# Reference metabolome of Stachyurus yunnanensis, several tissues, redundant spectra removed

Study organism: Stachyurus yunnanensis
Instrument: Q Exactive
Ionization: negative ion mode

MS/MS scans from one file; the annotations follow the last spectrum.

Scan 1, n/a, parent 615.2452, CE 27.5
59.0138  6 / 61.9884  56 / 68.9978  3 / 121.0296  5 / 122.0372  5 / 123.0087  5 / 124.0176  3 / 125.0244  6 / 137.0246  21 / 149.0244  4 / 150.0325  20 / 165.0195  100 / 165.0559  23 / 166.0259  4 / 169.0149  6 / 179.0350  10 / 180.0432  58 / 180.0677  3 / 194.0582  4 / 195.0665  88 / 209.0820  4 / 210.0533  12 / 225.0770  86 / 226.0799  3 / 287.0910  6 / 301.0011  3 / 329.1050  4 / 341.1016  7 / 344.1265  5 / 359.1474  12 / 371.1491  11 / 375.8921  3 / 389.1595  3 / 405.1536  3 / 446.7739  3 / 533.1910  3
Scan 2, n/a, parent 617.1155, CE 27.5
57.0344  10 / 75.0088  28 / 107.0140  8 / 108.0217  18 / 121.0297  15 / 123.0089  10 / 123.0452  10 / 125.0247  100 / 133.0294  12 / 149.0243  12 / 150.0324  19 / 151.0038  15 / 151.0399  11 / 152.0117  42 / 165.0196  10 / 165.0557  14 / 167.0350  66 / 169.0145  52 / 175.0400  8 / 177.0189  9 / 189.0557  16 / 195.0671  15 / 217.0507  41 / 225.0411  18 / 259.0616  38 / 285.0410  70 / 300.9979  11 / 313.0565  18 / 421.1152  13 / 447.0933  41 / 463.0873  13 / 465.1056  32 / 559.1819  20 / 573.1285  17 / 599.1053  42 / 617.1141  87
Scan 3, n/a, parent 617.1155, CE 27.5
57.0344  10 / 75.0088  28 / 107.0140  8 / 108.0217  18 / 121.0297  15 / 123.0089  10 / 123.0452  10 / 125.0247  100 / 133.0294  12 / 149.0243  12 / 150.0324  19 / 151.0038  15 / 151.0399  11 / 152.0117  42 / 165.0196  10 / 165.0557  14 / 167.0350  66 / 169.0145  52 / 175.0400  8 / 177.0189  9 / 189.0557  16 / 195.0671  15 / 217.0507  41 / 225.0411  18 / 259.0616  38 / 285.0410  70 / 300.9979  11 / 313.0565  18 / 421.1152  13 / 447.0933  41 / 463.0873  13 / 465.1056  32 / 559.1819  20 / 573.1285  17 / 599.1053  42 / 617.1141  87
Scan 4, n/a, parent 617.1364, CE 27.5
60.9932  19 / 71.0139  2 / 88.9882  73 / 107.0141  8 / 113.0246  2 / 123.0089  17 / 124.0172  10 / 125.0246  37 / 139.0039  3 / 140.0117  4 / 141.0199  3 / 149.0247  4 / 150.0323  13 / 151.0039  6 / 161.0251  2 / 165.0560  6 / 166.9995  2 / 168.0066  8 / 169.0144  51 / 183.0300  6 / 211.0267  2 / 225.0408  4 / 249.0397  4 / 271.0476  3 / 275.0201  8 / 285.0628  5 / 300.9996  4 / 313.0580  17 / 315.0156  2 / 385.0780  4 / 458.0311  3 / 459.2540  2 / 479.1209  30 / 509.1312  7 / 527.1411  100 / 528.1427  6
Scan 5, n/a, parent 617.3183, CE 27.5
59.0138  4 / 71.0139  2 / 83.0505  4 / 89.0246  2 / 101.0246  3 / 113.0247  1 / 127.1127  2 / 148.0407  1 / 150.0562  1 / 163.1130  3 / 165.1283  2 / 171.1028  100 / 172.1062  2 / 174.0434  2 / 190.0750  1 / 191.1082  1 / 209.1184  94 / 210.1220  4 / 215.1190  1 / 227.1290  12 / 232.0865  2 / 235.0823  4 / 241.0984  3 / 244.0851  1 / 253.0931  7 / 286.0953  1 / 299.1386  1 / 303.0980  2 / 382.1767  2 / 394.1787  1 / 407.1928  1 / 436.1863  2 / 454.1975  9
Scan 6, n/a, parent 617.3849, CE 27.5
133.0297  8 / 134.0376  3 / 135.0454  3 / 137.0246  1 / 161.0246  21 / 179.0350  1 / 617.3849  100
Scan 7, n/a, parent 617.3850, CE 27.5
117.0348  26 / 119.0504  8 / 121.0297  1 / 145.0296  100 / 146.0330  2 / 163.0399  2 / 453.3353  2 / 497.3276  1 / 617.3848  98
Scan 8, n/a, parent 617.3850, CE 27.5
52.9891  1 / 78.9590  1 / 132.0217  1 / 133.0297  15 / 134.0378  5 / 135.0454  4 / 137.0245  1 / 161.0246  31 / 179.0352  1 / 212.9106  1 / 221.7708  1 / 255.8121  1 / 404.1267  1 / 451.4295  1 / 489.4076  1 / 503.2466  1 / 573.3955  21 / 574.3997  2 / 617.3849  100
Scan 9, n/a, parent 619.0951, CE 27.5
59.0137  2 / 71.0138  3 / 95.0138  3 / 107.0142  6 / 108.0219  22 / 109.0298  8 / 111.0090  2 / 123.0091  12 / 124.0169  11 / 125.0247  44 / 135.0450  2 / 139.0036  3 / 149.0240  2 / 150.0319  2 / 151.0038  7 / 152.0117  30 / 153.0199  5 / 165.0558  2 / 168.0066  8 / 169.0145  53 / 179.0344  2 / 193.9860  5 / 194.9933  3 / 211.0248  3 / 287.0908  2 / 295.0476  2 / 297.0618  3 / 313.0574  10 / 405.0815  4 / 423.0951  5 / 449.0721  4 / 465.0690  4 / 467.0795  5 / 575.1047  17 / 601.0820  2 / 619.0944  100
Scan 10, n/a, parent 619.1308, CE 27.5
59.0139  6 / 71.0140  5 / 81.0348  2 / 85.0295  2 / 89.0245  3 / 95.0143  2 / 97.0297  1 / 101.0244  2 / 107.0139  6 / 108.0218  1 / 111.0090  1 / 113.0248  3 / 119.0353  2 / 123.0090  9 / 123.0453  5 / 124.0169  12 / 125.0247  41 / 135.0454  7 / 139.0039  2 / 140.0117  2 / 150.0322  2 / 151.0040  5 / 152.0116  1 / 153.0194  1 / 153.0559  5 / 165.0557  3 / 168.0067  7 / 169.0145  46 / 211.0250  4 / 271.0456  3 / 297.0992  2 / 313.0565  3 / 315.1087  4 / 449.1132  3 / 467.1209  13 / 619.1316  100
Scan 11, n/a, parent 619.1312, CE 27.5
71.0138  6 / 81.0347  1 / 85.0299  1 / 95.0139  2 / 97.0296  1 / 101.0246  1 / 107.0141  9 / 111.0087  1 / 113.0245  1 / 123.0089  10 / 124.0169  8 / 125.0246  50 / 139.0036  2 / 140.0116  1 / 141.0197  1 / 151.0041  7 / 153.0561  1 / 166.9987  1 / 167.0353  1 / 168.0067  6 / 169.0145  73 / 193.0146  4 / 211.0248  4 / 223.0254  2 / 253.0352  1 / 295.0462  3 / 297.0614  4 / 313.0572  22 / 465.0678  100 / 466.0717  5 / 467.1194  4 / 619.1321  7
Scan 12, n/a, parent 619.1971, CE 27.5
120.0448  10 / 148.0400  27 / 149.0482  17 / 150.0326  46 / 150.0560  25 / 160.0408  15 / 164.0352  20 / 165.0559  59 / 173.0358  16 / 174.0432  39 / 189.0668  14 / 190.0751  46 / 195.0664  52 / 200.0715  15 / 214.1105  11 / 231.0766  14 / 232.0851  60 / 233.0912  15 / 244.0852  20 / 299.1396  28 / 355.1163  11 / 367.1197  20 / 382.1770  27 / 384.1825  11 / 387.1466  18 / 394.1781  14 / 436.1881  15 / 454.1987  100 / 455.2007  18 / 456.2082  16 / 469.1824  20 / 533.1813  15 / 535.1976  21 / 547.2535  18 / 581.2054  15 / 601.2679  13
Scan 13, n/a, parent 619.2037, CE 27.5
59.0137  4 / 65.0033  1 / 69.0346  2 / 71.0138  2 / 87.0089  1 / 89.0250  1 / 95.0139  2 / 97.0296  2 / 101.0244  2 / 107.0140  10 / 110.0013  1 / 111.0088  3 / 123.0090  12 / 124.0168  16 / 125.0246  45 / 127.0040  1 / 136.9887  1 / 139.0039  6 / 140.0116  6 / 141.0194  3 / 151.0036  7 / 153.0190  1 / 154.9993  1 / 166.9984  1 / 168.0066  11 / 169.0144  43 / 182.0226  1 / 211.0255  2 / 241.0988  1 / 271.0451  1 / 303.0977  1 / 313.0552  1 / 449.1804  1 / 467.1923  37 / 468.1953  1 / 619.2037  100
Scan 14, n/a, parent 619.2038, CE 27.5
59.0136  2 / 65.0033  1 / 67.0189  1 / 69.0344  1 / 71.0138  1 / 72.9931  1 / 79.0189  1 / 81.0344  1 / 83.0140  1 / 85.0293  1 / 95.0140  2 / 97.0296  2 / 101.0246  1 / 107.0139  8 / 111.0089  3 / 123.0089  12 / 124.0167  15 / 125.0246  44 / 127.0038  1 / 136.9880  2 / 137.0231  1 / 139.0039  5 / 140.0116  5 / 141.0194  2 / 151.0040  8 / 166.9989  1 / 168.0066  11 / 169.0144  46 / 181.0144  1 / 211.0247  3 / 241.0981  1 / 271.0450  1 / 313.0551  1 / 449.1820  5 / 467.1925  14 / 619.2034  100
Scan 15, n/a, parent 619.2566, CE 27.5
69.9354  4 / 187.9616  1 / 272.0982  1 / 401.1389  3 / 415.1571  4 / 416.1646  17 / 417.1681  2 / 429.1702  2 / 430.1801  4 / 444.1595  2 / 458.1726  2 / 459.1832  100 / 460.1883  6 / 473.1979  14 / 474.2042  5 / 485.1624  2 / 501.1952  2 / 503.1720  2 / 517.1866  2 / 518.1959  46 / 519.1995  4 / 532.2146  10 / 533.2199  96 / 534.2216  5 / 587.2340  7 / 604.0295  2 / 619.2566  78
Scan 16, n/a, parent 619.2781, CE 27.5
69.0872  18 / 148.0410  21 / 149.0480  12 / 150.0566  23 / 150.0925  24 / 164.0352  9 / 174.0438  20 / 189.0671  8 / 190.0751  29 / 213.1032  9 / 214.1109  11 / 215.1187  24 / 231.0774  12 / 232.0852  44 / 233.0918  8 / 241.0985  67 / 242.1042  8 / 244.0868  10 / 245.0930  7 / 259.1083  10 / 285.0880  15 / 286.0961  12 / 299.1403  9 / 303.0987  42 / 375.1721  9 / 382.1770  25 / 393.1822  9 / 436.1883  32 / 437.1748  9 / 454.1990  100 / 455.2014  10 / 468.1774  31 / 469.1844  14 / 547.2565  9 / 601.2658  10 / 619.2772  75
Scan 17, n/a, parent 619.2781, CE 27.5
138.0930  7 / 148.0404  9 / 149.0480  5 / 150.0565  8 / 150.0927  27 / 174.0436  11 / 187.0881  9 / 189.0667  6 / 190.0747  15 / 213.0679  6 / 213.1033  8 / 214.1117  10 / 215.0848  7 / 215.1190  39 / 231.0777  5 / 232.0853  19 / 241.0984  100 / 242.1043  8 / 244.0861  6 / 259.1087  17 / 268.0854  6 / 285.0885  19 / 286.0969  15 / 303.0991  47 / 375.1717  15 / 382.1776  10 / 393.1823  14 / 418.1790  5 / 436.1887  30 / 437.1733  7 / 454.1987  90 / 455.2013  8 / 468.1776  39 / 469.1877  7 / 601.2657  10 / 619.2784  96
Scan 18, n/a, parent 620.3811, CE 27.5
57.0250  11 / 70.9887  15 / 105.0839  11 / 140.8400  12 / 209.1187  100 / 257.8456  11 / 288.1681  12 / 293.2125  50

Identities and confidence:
1 (615.2452): Composition C32H39O12-; not identified further.
Assigned peaks: 371.1491 C21H23O6- | 225.0770 C11H13O5- | 210.0533 C10H10O5-• | 195.0665 C10H11O4- | 180.0432 C9H8O4-• | 179.0350 C9H7O4- | 169.0149 C7H5O5- | 165.0559 C9H9O3- | 165.0195 C8H5O4- | 150.0325 C8H6O3-• | 137.0246 C7H5O3- | 125.0244 C6H5O3- | 121.0296 C7H5O2- | 59.0138 C2H3O2-
2 (617.1155): Likely formula C28H26O16 ([M-H]-, ion C28H25O16-).
Assigned peaks: 617.1141 C28H25O16- (precursor) | 599.1053 C28H23O15- (H2O lost) | 465.1056 C21H21O12- (C7H4O4 lost) | 463.0873 C21H19O12- (C7H6O4 lost) | 447.0933 C21H19O11- (C7H6O5 lost) | 421.1152 C20H21O10- (C8H4O6 lost) | 313.0565 C13H13O9- | 285.0410 C15H9O6- | 259.0616 C14H11O5- | 225.0411 C10H9O6- | 217.0507 C12H9O4- | 195.0671 C10H11O4- | 189.0557 C11H9O3- | 177.0189 C9H5O4- | 175.0400 C10H7O3- | 169.0145 C7H5O5- | 167.0350 C8H7O4- | 165.0557 C9H9O3- | 165.0196 C8H5O4- | 152.0117 C7H4O4-• | 151.0399 C8H7O3- | 150.0324 C8H6O3-• | 149.0243 C8H5O3- | 133.0294 C8H5O2- | 125.0247 C6H5O3- | 123.0452 C7H7O2- | 121.0297 C7H5O2- | 108.0217 C6H4O2-• | 75.0088 C2H3O3- | 57.0344 C3H5O-
3 (617.1155): Likely formula C28H26O16 ([M-H]-, ion C28H25O16-).
Assigned peaks: 617.1141 C28H25O16- (precursor) | 599.1053 C28H23O15- (H2O lost) | 465.1056 C21H21O12- (C7H4O4 lost) | 463.0873 C21H19O12- (C7H6O4 lost) | 447.0933 C21H19O11- (C7H6O5 lost) | 421.1152 C20H21O10- (C8H4O6 lost) | 313.0565 C13H13O9- | 285.0410 C15H9O6- | 259.0616 C14H11O5- | 225.0411 C10H9O6- | 217.0507 C12H9O4- | 195.0671 C10H11O4- | 189.0557 C11H9O3- | 177.0189 C9H5O4- | 175.0400 C10H7O3- | 169.0145 C7H5O5- | 167.0350 C8H7O4- | 165.0557 C9H9O3- | 165.0196 C8H5O4- | 152.0117 C7H4O4-• | 151.0399 C8H7O3- | 150.0324 C8H6O3-• | 149.0243 C8H5O3- | 133.0294 C8H5O2- | 125.0247 C6H5O3- | 123.0452 C7H7O2- | 121.0297 C7H5O2- | 108.0217 C6H4O2-• | 75.0088 C2H3O3- | 57.0344 C3H5O-
4 (617.1364): Best formula C25H30O18 as [M-H]-; not identified further.
Assigned peaks: 527.1411 C23H27O14- (C2H2O4 lost) | 509.1312 C23H25O13- (C2H4O5 lost) | 479.1209 C22H23O12- (C3H6O6 lost) | 313.0580 C13H13O9- | 285.0628 C12H13O8- | 275.0201 C13H7O7- | 225.0408 C10H9O6- | 183.0300 C8H7O5- | 169.0144 C7H5O5- | 165.0560 C9H9O3- | 150.0323 C8H6O3-• | 125.0246 C6H5O3- | 88.9882 C2HO4- | 60.9932 CHO3-
5 (617.3183): Likely formula C30H50O13 ([M-H]-, ion C30H49O13-). Confidence 0.90.
Assigned peaks: 253.0931 C9H17O8- | 227.1290 C12H19O4- | 209.1184 C12H17O3- | 171.1028 C9H15O3- | 59.0138 C2H3O2-
6 (617.3849): Likely formula C39H54O6 ([M-H]-, ion C39H53O6-). Confidence 0.99.
Assigned peaks: 617.3849 C39H53O6- (precursor) | 179.0350 C9H7O4- | 161.0246 C9H5O3- | 137.0246 C7H5O3- | 135.0454 C8H7O2- | 134.0376 C8H6O2-• | 133.0297 C8H5O2-
Chance of each structure for C39H54O6 [M-H]-: 3-O-Caffeoyloleanolic acid, CC1(C)CCC2(C(=O)O)CCC3(C)C(=CCC4C5(C)CCC(OC(=O)C=Cc6ccc(O)c(O)c6)C(C)(C)C5CCC43C)C2C1 13% | 3beta-O-cis-caffeoylbetulinic acid, C=C(C)C1CCC2(C(=O)O)CCC3(C)C(CCC4C5(C)CCC(OC(=O)C=Cc6ccc(O)c(O)c6)C(C)(C)C5CCC43C)C12 7% | C=C(C)C1CCC2(C)CCC3(C)C(CCC4(O)C5(C)CCC(OC(=O)C=Cc6ccc(O)c(O)c6)C(C)(C)C5CC(=O)C34C)C12 5% | something else 75%
7 (617.3850): [M-H]- of C39H54O6. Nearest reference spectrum 3-O-E-p-coumaroyl alphitolic acid, C=C(C)C1CCC2(C(=O)O)CCC3(C)C(CCC4C5(C)CC(O)C(OC(=O)C=Cc6ccc(O)cc6)C(C)(C)C5CCC43C)C12; the fit is partial, so an isomer is as likely.
Assigned peaks: 617.3848 C39H53O6- (precursor) | 497.3276 C31H45O5- (C8H8O lost) | 145.0296 C9H5O2- | 119.0504 C8H7O-
8 (617.3850): Likely formula C39H54O6 ([M-H]-, ion C39H53O6-). Likely class: Prenol lipids. Confidence 0.97.
Assigned peaks: 617.3849 C39H53O6- (precursor) | 573.3955 C38H53O4- (CO2 lost) | 161.0246 C9H5O3- | 135.0454 C8H7O2- | 134.0378 C8H6O2-• | 133.0297 C8H5O2-
Chance of each structure for C39H54O6 [M-H]-: 3-O-Caffeoyloleanolic acid, CC1(C)CCC2(C(=O)O)CCC3(C)C(=CCC4C5(C)CCC(OC(=O)C=Cc6ccc(O)c(O)c6)C(C)(C)C5CCC43C)C2C1 13% | 3beta-O-cis-caffeoylbetulinic acid, C=C(C)C1CCC2(C(=O)O)CCC3(C)C(CCC4C5(C)CCC(OC(=O)C=Cc6ccc(O)c(O)c6)C(C)(C)C5CCC43C)C12 7% | C=C(C)C1CCC2(C)CCC3(C)C(CCC4(O)C5(C)CCC(OC(=O)C=Cc6ccc(O)c(O)c6)C(C)(C)C5CC(=O)C34C)C12 5% | something else 75%
9 (619.0951): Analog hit: 1,2,6-Trigalloylglucose | O=C(OCC1OC(OC(=O)c2cc(O)c(O)c(O)c2)C(OC(=O)c2cc(O)c(O)c(O)c2)C(O)C1O)c1cc(O)c(O)c(O)c1 | [M-H]- | delta -15.9949 | -O. Likely C27H24O17, observed as [M-H]-. The formula is firmer than the structure.
Assigned peaks: 619.0944 C27H23O17- (precursor) | 465.0690 C20H17O13- (C7H6O4 lost) | 449.0721 C20H17O12- (C7H6O5 lost) | 313.0574 C13H13O9- | 297.0618 C13H13O8- | 211.0248 C9H7O6- | 179.0344 C9H7O4- | 169.0145 C7H5O5- | 168.0066 C7H4O5-• | 153.0199 C7H5O4- | 152.0117 C7H4O4-• | 149.0240 C8H5O3- | 125.0247 C6H5O3- | 124.0169 C6H4O3-• | 109.0298 C6H5O2- | 108.0219 C6H4O2-• | 95.0138 C5H3O2- | 71.0138 C3H3O2- | 59.0137 C2H3O2-
10 (619.1308): Likely formula C28H28O16 ([M-H]-, ion C28H27O16-). Confidence 0.96.
Assigned peaks: 619.1316 C28H27O16- (precursor) | 467.1209 C21H23O12- (C7H4O4 lost) | 315.1087 C14H19O8- | 313.0565 C13H13O9- | 271.0456 C11H11O8- | 211.0250 C9H7O6- | 169.0145 C7H5O5- | 168.0067 C7H4O5-• | 165.0557 C9H9O3- | 153.0559 C8H9O3- | 135.0454 C8H7O2- | 125.0247 C6H5O3- | 124.0169 C6H4O3-• | 123.0453 C7H7O2- | 113.0248 C5H5O3- | 101.0244 C4H5O3- | 95.0143 C5H3O2- | 89.0245 C3H5O3- | 85.0295 C4H5O2- | 71.0140 C3H3O2- | 59.0139 C2H3O2-
11 (619.1312): Likely formula C28H28O16 ([M-H]-, ion C28H27O16-). Confidence 1.00.
Assigned peaks: 619.1321 C28H27O16- (precursor) | 467.1194 C21H23O12- (C7H4O4 lost) | 465.0678 C20H17O13- (C8H10O3 lost) | 313.0572 C13H13O9- | 169.0145 C7H5O5- | 125.0246 C6H5O3- | 71.0138 C3H3O2-
Chance of each structure for C28H28O16 [M-H]-: COc1ccc(OC2OC(COC(=O)c3cc(O)c(O)c(O)c3)C(O)C(O)C2OC(=O)c2cc(O)c(O)c(O)c2)cc1OC (in silico) 16% | something else 84%
12 (619.1971): Unassigned.
13 (619.2037): Likely formula C30H36O14 ([M-H]-, ion C30H35O14-).
Assigned peaks: 619.2037 C30H35O14- (precursor) | 467.1923 C23H31O10- (C7H4O4 lost) | 169.0144 C7H5O5- | 168.0066 C7H4O5-• | 141.0194 C6H5O4- | 140.0116 C6H4O4-• | 125.0246 C6H5O3- | 124.0168 C6H4O3-• | 111.0088 C5H3O3- | 101.0244 C4H5O3- | 97.0296 C5H5O2- | 95.0139 C5H3O2- | 71.0138 C3H3O2- | 59.0137 C2H3O2-
14 (619.2038): Likely formula C30H36O14 ([M-H]-, ion C30H35O14-).
Assigned peaks: 619.2034 C30H35O14- (precursor) | 467.1925 C23H31O10- (C7H4O4 lost) | 449.1820 C23H29O9- (C7H6O5 lost) | 211.0247 C9H7O6- | 169.0144 C7H5O5- | 168.0066 C7H4O5-• | 141.0194 C6H5O4- | 140.0116 C6H4O4-• | 125.0246 C6H5O3- | 124.0167 C6H4O3-• | 111.0089 C5H3O3- | 97.0296 C5H5O2- | 95.0140 C5H3O2-
15 (619.2566): Unknown.
16 (619.2781): Composition C33H39N4O8-; not identified further.
Assigned peaks: 619.2772 C33H39N4O8- (precursor) | 601.2658 C33H37N4O7- (H2O lost) | 547.2565 C30H35N4O6- (C3H4O2 lost) | 469.1844 C24H27N3O7-• | 468.1774 C24H26N3O7- (C9H13NO lost) | 454.1990 C24H28N3O6- (C9H11NO2 lost) | 436.1883 C24H26N3O5- (C9H13NO3 lost) | 393.1822 C23H25N2O4- | 382.1770 C21H24N3O4- | 375.1721 C23H23N2O3- | 303.0987 C15H15N2O5- | 299.1403 C17H19N2O3- | 286.0961 C15H14N2O4-• | 285.0880 C15H13N2O4- | 259.1083 C14H15N2O3- | 245.0930 C13H13N2O3- | 241.0985 C14H13N2O2- | 232.0852 C12H12N2O3-• | 231.0774 C12H11N2O3- | 215.1187 C13H15N2O- | 214.1109 C13H14N2O-• | 213.1032 C13H13N2O- | 190.0751 C10H10N2O2-• | 189.0671 C10H9N2O2- | 174.0438 C9H6N2O2-• | 164.0352 C8H6NO3- | 150.0925 C9H12NO- | 150.0566 C8H8NO2- | 148.0410 C8H6NO2-
17 (619.2781): Composition C33H39N4O8-; not identified further. Confidence 0.94.
Assigned peaks: 619.2784 C33H39N4O8- (precursor) | 601.2657 C33H37N4O7- (H2O lost) | 468.1776 C24H26N3O7- (C9H13NO lost) | 454.1987 C24H28N3O6- (C9H11NO2 lost) | 437.1733 C24H25N2O6- (C9H14N2O2 lost) | 436.1887 C24H26N3O5- (C9H13NO3 lost) | 393.1823 C23H25N2O4- | 382.1776 C21H24N3O4- | 375.1717 C23H23N2O3- | 303.0991 C15H15N2O5- | 286.0969 C15H14N2O4-• | 285.0885 C15H13N2O4- | 259.1087 C14H15N2O3- | 241.0984 C14H13N2O2- | 232.0853 C12H12N2O3-• | 231.0777 C12H11N2O3- | 215.1190 C13H15N2O- | 214.1117 C13H14N2O-• | 213.1033 C13H13N2O- | 213.0679 C12H9N2O2- | 190.0747 C10H10N2O2-• | 189.0667 C10H9N2O2- | 187.0881 C11H11N2O- | 174.0436 C9H6N2O2-• | 150.0927 C9H12NO- | 150.0565 C8H8NO2- | 148.0404 C8H6NO2- | 138.0930 C8H12NO-
18 (620.3811): No confident match or formula.
